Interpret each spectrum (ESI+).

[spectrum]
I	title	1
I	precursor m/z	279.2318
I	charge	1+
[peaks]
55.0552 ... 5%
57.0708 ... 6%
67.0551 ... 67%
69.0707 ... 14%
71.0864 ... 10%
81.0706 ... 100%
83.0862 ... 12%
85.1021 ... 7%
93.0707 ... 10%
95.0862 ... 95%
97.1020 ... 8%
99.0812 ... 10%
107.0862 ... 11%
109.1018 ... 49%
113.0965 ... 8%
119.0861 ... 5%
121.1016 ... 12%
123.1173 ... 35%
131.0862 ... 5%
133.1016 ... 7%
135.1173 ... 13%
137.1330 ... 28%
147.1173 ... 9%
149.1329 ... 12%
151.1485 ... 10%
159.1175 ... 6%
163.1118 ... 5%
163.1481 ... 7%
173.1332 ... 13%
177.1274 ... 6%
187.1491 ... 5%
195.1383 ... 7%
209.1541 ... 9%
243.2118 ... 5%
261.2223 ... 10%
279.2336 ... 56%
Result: Composition C18H31O2+; not identified further. Confidence 1.00. It comes off at 831 s.
Peaks:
  55.0552 C4H7+
  57.0708 C4H9+
  67.0551 C5H7+
  69.0707 C5H9+
  71.0864 C5H11+
  81.0706 C6H9+
  83.0862 C6H11+
  85.1021 C6H13+
  93.0707 C7H9+
  95.0862 C7H11+
  97.1020 C7H13+
  99.0812 C6H11O+
  107.0862 C8H11+
  109.1018 C8H13+
  113.0965 C7H13O+
  119.0861 C9H11+
  121.1016 C9H13+
  123.1173 C9H15+
  131.0862 C10H11+
  133.1016 C10H13+
  135.1173 C10H15+
  137.1330 C10H17+
  147.1173 C11H15+
  149.1329 C11H17+
  151.1485 C11H19+
  163.1118 C11H15O+
  163.1481 C12H19+
  177.1274 C12H17O+
  195.1383 C12H19O2+ (loss of C6H12)
  209.1541 C13H21O2+ (loss of C5H10)
  243.2118 C18H27+ (loss of 2 H2O)
  261.2223 C18H29O+ (loss of H2O)
  279.2336 C18H31O2+ (precursor)

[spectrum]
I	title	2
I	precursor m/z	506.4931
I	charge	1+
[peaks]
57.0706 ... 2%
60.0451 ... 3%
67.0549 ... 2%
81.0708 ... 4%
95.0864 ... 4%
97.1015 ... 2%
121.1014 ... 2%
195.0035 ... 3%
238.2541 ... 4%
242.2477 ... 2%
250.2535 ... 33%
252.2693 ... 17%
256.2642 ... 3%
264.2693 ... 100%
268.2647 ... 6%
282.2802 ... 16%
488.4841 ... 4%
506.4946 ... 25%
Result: Composition C33H64NO2+; not identified further. Confidence 1.00. It comes off at 831 s.
Peaks:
  250.2535 C17H32N+
  252.2693 C17H34N+
  264.2693 C18H34N+
  268.2647 C17H34NO+
  282.2802 C18H36NO+
  488.4841 C33H62NO+ (loss of H2O)
  506.4946 C33H64NO2+ (precursor)

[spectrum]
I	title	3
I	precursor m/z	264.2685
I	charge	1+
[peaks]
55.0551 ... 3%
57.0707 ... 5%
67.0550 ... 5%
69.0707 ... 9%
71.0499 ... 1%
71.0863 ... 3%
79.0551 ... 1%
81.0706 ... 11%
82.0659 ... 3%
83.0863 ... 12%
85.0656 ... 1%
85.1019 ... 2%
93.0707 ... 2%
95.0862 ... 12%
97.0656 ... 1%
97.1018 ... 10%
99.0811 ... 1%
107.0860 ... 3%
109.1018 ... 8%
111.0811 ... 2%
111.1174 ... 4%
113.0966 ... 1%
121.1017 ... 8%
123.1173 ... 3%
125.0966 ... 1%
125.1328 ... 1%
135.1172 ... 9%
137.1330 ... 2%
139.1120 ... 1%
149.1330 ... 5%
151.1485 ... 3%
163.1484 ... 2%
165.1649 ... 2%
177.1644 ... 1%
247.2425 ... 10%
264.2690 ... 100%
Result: Composition C18H34N+; not identified further. Possibly formed in the source. Confidence 1.00. It comes off at 832 s.
Peaks:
  55.0551 C4H7+
  57.0707 C4H9+
  67.0550 C5H7+
  69.0707 C5H9+
  71.0863 C5H11+
  79.0551 C6H7+
  81.0706 C6H9+
  82.0659 C5H8N+
  83.0863 C6H11+
  85.1019 C6H13+
  93.0707 C7H9+
  95.0862 C7H11+
  97.1018 C7H13+
  107.0860 C8H11+
  109.1018 C8H13+
  111.1174 C8H15+
  121.1017 C9H13+
  123.1173 C9H15+
  125.1328 C9H17+
  135.1172 C10H15+
  137.1330 C10H17+
  149.1330 C11H17+
  151.1485 C11H19+
  163.1484 C12H19+
  165.1649 C12H21+ (loss of C6H13N)
  177.1644 C13H21+ (loss of C5H13N)
  247.2425 C18H31+ (loss of NH3)
  264.2690 C18H34N+ (precursor)

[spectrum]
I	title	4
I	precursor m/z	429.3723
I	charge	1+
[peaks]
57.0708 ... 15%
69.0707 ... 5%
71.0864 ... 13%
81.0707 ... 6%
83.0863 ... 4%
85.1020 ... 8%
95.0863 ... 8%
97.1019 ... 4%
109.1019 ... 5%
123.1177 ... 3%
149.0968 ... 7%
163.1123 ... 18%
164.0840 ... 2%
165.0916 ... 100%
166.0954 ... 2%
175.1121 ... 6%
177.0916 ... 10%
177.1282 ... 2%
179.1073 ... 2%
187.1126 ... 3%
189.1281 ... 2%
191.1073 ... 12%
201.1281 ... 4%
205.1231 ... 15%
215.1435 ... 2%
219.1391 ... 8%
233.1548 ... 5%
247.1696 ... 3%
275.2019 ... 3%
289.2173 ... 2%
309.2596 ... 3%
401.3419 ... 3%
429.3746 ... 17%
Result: Composition C29H49O2+; not identified further. Class: Prenol lipids. Confidence 0.99. It comes off at 833 s.
Candidates, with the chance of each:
  0.12 Cc1c(C)c2c(c(C)c1O)C=CC(C)(CCCC(C)CCCC(C)CCCC(C)C)O2 as [M+H]+
  0.09 Tocopherylquinone, CC1=C(C)C(=O)C(CCC(C)(O)CCCC(C)CCCC(C)CCCC(C)C)=C(C)C1=O as [M+H-H2O]+
  0.04 Cc1c(C)c2c(c(C)c1O)CCC(C)(CCCC(C)CCCC(C)CCCC(C)(C)O)O2 as [M+H-H2O]+
  0.03 13-hydroxy-alpha-tocopherol, Cc1c(C)c2c(c(C)c1O)CCC(C)(CCCC(C)CCCC(C)CCCC(C)CO)O2 as [M+H-H2O]+
  0.72 none of these
Peaks:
  57.0708 C4H9+
  69.0707 C5H9+
  71.0864 C5H11+
  81.0707 C6H9+
  83.0863 C6H11+
  85.1020 C6H13+
  95.0863 C7H11+
  109.1019 C8H13+
  149.0968 C10H13O+
  163.1123 C11H15O+
  165.0916 C10H13O2+
  175.1121 C12H15O+
  177.0916 C11H13O2+
  191.1073 C12H15O2+
  205.1231 C13H17O2+
  219.1391 C14H19O2+
  233.1548 C15H21O2+
  429.3746 C29H49O2+ (precursor)

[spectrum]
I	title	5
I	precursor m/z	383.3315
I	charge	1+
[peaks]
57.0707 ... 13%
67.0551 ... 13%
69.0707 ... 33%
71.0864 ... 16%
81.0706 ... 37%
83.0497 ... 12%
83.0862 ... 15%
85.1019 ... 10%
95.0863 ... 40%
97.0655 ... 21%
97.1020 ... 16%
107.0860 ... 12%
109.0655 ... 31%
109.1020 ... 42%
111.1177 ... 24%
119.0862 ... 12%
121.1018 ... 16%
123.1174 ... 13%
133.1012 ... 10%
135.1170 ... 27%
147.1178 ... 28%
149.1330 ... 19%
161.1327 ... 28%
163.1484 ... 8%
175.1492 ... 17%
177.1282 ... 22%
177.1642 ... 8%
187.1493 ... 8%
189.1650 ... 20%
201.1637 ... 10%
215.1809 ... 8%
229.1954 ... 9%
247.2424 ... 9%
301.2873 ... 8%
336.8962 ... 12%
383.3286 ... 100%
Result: No confident match or formula. It comes off at 834 s.

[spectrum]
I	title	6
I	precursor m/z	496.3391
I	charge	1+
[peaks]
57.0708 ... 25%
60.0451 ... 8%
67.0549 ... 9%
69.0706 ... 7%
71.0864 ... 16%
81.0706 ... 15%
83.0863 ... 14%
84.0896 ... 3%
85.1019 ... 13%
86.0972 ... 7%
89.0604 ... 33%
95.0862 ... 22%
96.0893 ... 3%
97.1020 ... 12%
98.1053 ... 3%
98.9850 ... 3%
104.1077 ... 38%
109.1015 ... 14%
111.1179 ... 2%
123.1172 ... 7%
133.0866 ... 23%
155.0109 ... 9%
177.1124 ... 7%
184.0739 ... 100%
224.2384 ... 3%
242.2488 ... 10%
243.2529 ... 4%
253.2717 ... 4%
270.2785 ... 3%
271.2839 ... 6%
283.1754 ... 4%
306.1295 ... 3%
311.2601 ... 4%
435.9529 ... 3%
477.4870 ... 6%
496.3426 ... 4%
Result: Level 3: LPC 16:0 | C24H50NO7P | [M+H]+. Branching and the place of the chain on the backbone are not determined. It comes off at 835 s.
Peaks:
  57.0708 C4H9+
  60.0451 C2H6NO+
  67.0549 C5H7+
  69.0706 C5H9+
  71.0864 C5H11+
  81.0706 C6H9+
  83.0863 C6H11+
  85.1019 C6H13+
  86.0972 C5H12N+
  95.0862 C7H11+
  97.1020 C7H13+
  104.1077 C5H14NO+
  109.1015 C8H13+
  123.1172 C9H15+
  155.0109 C3H8O5P+
  184.0739 C5H15NO4P+
  242.2488 C15H32NO+
  311.2601 C19H35O3+
  496.3426 C24H51NO7P+ (precursor)

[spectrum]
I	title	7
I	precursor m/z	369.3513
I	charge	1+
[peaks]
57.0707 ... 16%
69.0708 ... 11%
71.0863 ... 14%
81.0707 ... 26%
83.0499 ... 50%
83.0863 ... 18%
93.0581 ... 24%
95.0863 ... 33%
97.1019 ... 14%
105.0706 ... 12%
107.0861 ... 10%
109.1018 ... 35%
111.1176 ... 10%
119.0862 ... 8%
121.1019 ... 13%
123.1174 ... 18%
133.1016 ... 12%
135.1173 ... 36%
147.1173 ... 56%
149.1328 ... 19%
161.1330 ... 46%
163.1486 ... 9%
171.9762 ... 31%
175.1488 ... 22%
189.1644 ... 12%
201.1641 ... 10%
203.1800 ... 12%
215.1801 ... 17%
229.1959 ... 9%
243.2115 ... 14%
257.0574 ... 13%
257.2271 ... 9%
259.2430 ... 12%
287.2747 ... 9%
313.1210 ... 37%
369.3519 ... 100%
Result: Composition C27H45+; not identified further. Possibly formed in the source. Confidence 0.99. It comes off at 836 s.
Peaks:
  57.0707 C4H9+
  69.0708 C5H9+
  71.0863 C5H11+
  81.0707 C6H9+
  83.0863 C6H11+
  95.0863 C7H11+
  97.1019 C7H13+
  105.0706 C8H9+
  107.0861 C8H11+
  109.1018 C8H13+
  111.1176 C8H15+
  119.0862 C9H11+
  121.1019 C9H13+
  123.1174 C9H15+
  133.1016 C10H13+
  135.1173 C10H15+
  147.1173 C11H15+
  149.1328 C11H17+
  161.1330 C12H17+
  163.1486 C12H19+
  175.1488 C13H19+
  189.1644 C14H21+
  201.1641 C15H21+
  203.1800 C15H23+
  215.1801 C16H23+
  229.1959 C17H25+
  243.2115 C18H27+
  257.2271 C19H29+
  259.2430 C19H31+
  287.2747 C21H35+ (loss of C6H10)
  369.3519 C27H45+ (precursor)

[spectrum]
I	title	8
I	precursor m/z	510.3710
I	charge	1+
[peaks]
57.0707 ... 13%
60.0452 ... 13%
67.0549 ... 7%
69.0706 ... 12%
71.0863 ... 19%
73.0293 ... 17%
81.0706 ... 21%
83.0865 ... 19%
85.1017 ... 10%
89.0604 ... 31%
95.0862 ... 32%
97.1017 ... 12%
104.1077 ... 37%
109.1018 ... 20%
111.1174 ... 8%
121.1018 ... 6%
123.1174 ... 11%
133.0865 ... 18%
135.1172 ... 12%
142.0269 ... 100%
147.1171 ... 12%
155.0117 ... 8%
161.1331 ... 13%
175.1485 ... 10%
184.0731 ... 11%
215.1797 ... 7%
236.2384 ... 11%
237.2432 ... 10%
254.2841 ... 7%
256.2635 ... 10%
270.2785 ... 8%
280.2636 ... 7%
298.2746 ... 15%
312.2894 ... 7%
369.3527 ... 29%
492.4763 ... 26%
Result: Composition C29H53NO4P+; not identified further. Confidence 0.94. It comes off at 837 s.
Peaks:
  57.0707 C4H9+
  60.0452 C2H6NO+
  67.0549 C5H7+
  69.0706 C5H9+
  71.0863 C5H11+
  81.0706 C6H9+
  83.0865 C6H11+
  85.1017 C6H13+
  95.0862 C7H11+
  97.1017 C7H13+
  104.1077 C5H14NO+
  109.1018 C8H13+
  111.1174 C8H15+
  121.1018 C9H13+
  123.1174 C9H15+
  135.1172 C10H15+
  142.0269 C2H9NO4P+
  147.1171 C11H15+
  161.1331 C12H17+
  175.1485 C13H19+
  215.1797 C16H23+
  236.2384 C16H30N+
  369.3527 C27H45+

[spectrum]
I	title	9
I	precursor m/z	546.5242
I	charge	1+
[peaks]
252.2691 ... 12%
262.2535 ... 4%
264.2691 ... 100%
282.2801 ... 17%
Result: Fragments are those of a ceramide. Mass fits Cer 18:1;O2/18:1, C36H69NO3, as [M+H-H2O]+. It comes off at 838 s.
Peaks:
  252.2691 C17H34N+
  264.2691 C18H34N+
  282.2801 C18H36NO+

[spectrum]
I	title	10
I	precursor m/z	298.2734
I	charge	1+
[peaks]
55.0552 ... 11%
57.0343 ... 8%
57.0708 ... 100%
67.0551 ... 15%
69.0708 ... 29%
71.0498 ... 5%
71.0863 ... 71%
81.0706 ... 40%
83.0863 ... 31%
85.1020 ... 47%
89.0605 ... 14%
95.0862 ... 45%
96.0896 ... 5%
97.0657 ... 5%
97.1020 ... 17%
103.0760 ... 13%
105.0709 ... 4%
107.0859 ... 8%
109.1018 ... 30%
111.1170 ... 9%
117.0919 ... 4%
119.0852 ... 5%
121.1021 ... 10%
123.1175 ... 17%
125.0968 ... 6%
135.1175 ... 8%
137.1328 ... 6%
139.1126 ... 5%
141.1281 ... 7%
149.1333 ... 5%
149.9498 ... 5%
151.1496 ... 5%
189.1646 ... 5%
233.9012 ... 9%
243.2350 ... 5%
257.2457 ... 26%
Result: Composition C18H36NO2+; not identified further. Confidence 1.00. It comes off at 838 s.
Peaks:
  55.0552 C4H7+
  57.0343 C3H5O+
  57.0708 C4H9+
  67.0551 C5H7+
  69.0708 C5H9+
  71.0498 C4H7O+
  71.0863 C5H11+
  81.0706 C6H9+
  83.0863 C6H11+
  85.1020 C6H13+
  95.0862 C7H11+
  97.0657 C6H9O+
  97.1020 C7H13+
  103.0760 C5H11O2+
  105.0709 C8H9+
  107.0859 C8H11+
  109.1018 C8H13+
  111.1170 C8H15+
  117.0919 C6H13O2+
  119.0852 C9H11+
  121.1021 C9H13+
  123.1175 C9H15+
  125.0968 C8H13O+
  135.1175 C10H15+
  137.1328 C10H17+
  139.1126 C9H15O+
  141.1281 C9H17O+
  149.1333 C11H17+
  151.1496 C11H19+

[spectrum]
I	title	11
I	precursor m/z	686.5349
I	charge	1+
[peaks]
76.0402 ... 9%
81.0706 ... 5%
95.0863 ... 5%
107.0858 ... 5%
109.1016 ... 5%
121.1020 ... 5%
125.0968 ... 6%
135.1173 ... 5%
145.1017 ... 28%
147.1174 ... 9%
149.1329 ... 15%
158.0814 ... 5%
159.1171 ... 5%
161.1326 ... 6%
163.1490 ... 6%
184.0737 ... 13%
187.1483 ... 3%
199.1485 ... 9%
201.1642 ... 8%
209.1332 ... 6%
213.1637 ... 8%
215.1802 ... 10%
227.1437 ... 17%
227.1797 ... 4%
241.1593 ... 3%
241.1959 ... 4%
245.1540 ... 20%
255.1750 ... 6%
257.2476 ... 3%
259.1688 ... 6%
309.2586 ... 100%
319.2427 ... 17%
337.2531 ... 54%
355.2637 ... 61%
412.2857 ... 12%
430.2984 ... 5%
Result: C42H72NO6+; most likely C42H71NO6 as [M+H]+. No structure assigned. Confidence 0.94. It comes off at 838 s.
Candidates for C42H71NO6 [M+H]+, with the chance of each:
  0.18 CCCCCCCCCCCCCCCC(=O)OC1CCC2(C)C(CCC3C2CC(=O)C2(C)C(C(C)CCC(=O)NCC(=O)O)CCC32)C1 (in silico)
  0.82 none of these
Peaks:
  76.0402 C2H6NO2+
  81.0706 C6H9+
  95.0863 C7H11+
  107.0858 C8H11+
  109.1016 C8H13+
  121.1020 C9H13+
  125.0968 C8H13O+
  135.1173 C10H15+
  145.1017 C11H13+
  147.1174 C11H15+
  149.1329 C11H17+
  158.0814 C7H12NO3+
  159.1171 C12H15+
  161.1326 C12H17+
  163.1490 C12H19+
  184.0737 C9H12O4+•
  199.1485 C15H19+
  201.1642 C15H21+
  209.1332 C16H17+
  215.1802 C16H23+
  227.1437 C16H19O+
  227.1797 C17H23+
  245.1540 C16H21O2+
  255.1750 C18H23O+
  309.2586 C23H33+
  319.2427 C24H31+
  337.2531 C24H33O+
  355.2637 C24H35O2+
  412.2857 C26H38NO3+
  430.2984 C26H40NO4+

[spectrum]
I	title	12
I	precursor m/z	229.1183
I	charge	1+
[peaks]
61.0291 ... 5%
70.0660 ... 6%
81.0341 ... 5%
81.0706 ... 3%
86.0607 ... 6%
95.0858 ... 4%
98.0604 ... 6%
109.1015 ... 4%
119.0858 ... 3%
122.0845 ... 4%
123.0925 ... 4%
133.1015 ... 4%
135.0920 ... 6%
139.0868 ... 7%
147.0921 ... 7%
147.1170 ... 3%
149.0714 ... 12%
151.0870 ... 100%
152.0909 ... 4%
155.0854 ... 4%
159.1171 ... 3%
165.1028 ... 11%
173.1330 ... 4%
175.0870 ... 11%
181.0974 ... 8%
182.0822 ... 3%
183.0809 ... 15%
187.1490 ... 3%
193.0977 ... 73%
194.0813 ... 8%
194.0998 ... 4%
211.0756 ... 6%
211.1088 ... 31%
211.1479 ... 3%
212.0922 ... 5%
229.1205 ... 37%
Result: C10H17N2O4+; most likely C10H16N2O4 as [M+H]+. No structure assigned. Confidence 0.98. It comes off at 839 s.
Peaks:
  61.0291 C2H5O2+
  70.0660 C4H8N+
  81.0341 C5H5O+
  86.0607 C4H8NO+
  98.0604 C5H8NO+
  135.0920 C8H11N2+ (loss of C2H6O4)
  139.0868 C7H11N2O+ (loss of C3H6O3)
  147.0921 C9H11N2+ (loss of CH6O4)
  149.0714 C8H9N2O+ (loss of C2H8O3)
  151.0870 C8H11N2O+ (loss of C2H6O3)
  165.1028 C9H13N2O+ (loss of CH2O2 + H2O)
  175.0870 C10H11N2O+ (loss of 3 H2O)
  181.0974 C9H13N2O2+ (loss of CH4O2)
  193.0977 C10H13N2O2+ (loss of 2 H2O)
  194.0813 C10H12NO3+ (loss of H2O + NH3)
  211.1088 C10H15N2O3+ (loss of H2O)
  212.0922 C10H14NO4+ (loss of NH3)
  229.1205 C10H17N2O4+ (precursor)

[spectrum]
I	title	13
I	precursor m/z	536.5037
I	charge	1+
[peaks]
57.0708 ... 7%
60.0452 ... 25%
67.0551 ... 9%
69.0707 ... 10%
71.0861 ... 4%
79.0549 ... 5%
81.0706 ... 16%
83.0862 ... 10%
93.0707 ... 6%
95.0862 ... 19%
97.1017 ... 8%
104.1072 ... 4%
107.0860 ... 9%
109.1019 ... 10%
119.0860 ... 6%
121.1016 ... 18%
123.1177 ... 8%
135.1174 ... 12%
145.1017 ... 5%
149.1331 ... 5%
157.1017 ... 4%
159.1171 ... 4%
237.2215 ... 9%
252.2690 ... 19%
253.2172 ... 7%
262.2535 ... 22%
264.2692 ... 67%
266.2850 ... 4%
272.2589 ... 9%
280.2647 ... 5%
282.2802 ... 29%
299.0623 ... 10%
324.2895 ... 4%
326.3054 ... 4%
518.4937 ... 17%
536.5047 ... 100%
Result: Cer 34:2;O2, C34H65NO3, [M+H]+; ceramide by its class-specific fragments. Only the total of carbons and double bonds is known. It comes off at 839 s.
Peaks:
  57.0708 C4H9+
  60.0452 C2H6NO+
  67.0551 C5H7+
  69.0707 C5H9+
  71.0861 C5H11+
  79.0549 C6H7+
  81.0706 C6H9+
  83.0862 C6H11+
  93.0707 C7H9+
  95.0862 C7H11+
  97.1017 C7H13+
  107.0860 C8H11+
  109.1019 C8H13+
  119.0860 C9H11+
  121.1016 C9H13+
  123.1177 C9H15+
  135.1174 C10H15+
  145.1017 C11H13+
  149.1331 C11H17+
  157.1017 C12H13+
  159.1171 C12H15+
  237.2215 C16H29O+
  252.2690 C17H34N+
  253.2172 C16H29O2+
  262.2535 C18H32N+
  264.2692 C18H34N+
  266.2850 C18H36N+
  272.2589 C16H34NO2+
  280.2647 C18H34NO+
  282.2802 C18H36NO+
  518.4937 C34H64NO2+ (loss of H2O)
  536.5047 C34H66NO3+ (precursor)

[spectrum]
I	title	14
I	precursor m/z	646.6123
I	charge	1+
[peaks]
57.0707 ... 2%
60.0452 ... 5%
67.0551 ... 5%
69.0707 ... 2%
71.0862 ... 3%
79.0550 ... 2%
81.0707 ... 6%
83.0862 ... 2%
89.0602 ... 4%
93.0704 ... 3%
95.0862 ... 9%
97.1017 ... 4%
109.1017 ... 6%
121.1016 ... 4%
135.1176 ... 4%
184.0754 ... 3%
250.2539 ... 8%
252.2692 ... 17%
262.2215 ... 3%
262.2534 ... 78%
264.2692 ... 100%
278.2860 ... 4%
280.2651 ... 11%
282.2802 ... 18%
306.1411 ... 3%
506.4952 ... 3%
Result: Cer 42:3;O2, C42H79NO3, [M+H]+; ceramide by its class-specific fragments. It comes off at 839 s.
Peaks:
  60.0452 C2H6NO+
  67.0551 C5H7+
  81.0707 C6H9+
  95.0862 C7H11+
  97.1017 C7H13+
  109.1017 C8H13+
  121.1016 C9H13+
  135.1176 C10H15+
  250.2539 C17H32N+
  252.2692 C17H34N+
  262.2534 C18H32N+
  264.2692 C18H34N+
  280.2651 C18H34NO+
  282.2802 C18H36NO+

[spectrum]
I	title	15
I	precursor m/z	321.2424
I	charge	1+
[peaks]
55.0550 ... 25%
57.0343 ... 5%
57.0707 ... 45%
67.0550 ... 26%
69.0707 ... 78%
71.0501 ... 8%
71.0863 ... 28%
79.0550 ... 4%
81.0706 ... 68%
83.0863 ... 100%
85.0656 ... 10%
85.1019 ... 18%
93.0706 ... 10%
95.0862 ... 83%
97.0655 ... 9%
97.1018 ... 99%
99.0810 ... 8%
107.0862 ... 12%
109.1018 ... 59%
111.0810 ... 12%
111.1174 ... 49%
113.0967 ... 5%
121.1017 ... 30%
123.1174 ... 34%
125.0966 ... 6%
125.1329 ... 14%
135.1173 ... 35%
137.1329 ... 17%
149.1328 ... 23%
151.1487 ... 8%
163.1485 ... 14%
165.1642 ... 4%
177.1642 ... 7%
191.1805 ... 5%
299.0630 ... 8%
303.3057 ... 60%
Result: Composition C20H33O3+; not identified further. Confidence 0.96. It comes off at 839 s.
Peaks:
  55.0550 C4H7+
  57.0343 C3H5O+
  57.0707 C4H9+
  67.0550 C5H7+
  69.0707 C5H9+
  71.0501 C4H7O+
  71.0863 C5H11+
  79.0550 C6H7+
  81.0706 C6H9+
  83.0863 C6H11+
  85.0656 C5H9O+
  85.1019 C6H13+
  93.0706 C7H9+
  95.0862 C7H11+
  97.0655 C6H9O+
  97.1018 C7H13+
  99.0810 C6H11O+
  107.0862 C8H11+
  109.1018 C8H13+
  111.0810 C7H11O+
  111.1174 C8H15+
  113.0967 C7H13O+
  121.1017 C9H13+
  123.1174 C9H15+
  125.0966 C8H13O+
  125.1329 C9H17+
  135.1173 C10H15+
  137.1329 C10H17+
  149.1328 C11H17+
  151.1487 C11H19+
  163.1485 C12H19+
  165.1642 C12H21+
  177.1642 C13H21+
  191.1805 C14H23+

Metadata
Source given for the study: cereal vinegar sediment (food)
Instrument: Q Exactive HF-X
Method: positive mode, HSS T3, Q Exactive HF-X
Material: cereal vinegar sediment
Extract: 80% methanol
Data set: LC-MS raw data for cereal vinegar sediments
Tags: cereal vinegar sediment, LC-MS
